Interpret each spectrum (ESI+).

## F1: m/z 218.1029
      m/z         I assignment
  56.0500       115 C3H6N+ (C6H10O5 lost)
  60.0813       120 C3H10N+ (C6H6O5 lost)
  62.9822        35
  74.0603        36
  80.9481        68
  82.9451       410
  84.0446        40 C4H6NO+ (C5H10O4 lost)
  85.0286       999 C4H5O2+ (C5H11NO3 lost)
  86.0319        45
  86.0966        41 C5H12N+ (C4H4O5 lost)
  90.9768        97
 100.0758        36
 102.0551       213 C4H8NO2+ (C5H8O3 lost)
 126.0917        57 C7H12NO+ (C2H4O4 lost)
 128.0709        78 C6H10NO2+ (C3H6O3 lost)
 149.0189        48
 156.0658        35
 159.0510        70
 159.0654       137 C7H11O4+ (C2H5NO lost)
 172.0971       255 C8H14NO3+ (CH2O2 lost)
 176.0662        32
 177.0615        82
 200.0774        36
What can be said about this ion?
C9H16NO5+; most likely C9H15NO5 as [M+H]+. No structure assigned. Confidence 0.95. RT 21 s.
Structure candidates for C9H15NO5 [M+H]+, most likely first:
- (3-carboxy-2-oxaldehydoyloxypropyl)-trimethylazanium, C[N+](C)(C)CC(CC(=O)[O-])OC(=O)C=O 15%
- none of these 85%

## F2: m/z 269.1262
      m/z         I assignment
  66.9016        35
  83.0206        39
  96.9756        38
 111.9590        38
 112.0896        46
 124.1624        40
 182.0581       708 C10H9NNaO+ (C4H9NO lost)
 183.0614        96
 203.8169        49
 210.0529       999 C11H9NNaO2+ (C3H9N lost)
 211.0563       102
 218.0811        47
 250.2177        45
 264.7135        51
 269.1259       315 C14H18N2NaO2+ (precursor)
What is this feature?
Composition C14H18N2NaO2+; not identified further. Another ion of the same compound would help confirm this. Confidence 0.98. RT 97 s.

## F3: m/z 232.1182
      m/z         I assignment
  56.0500       457 C3H6N+ (C7H12O5 lost)
  57.0704        72 C4H9+ (C6H9NO5 lost)
  74.0604        66 C3H8NO+ (C7H10O4 lost)
  84.0445        80 C4H6NO+ (C6H12O4 lost)
  84.0810       109 C5H10N+ (C5H8O5 lost)
  86.0966        45 C5H12N+ (C5H6O5 lost)
  96.0808        58 C6H10N+ (C4H8O5 lost)
 102.0551       999 C4H8NO2+ (C6H10O3 lost)
 103.0584        44
 114.0917        77 C6H12NO+ (C4H6O4 lost)
 124.1123        32
 140.1074       244 C8H14NO+ (C2H4O4 lost)
 141.1108        56
 142.0865       371 C7H12NO2+ (C3H6O3 lost)
 176.0660        37
 186.1129       808 C9H16NO3+ (CH2O2 lost)
 187.1158       122
 188.0921       175 C8H14NO4+ (C2H4O lost)
 232.1183       216 C10H18NO5+ (precursor)
Which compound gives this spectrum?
C10H18NO5+; most likely C10H17NO5 as [M+H]+. No structure assigned. Confidence 0.97. RT 28 s.

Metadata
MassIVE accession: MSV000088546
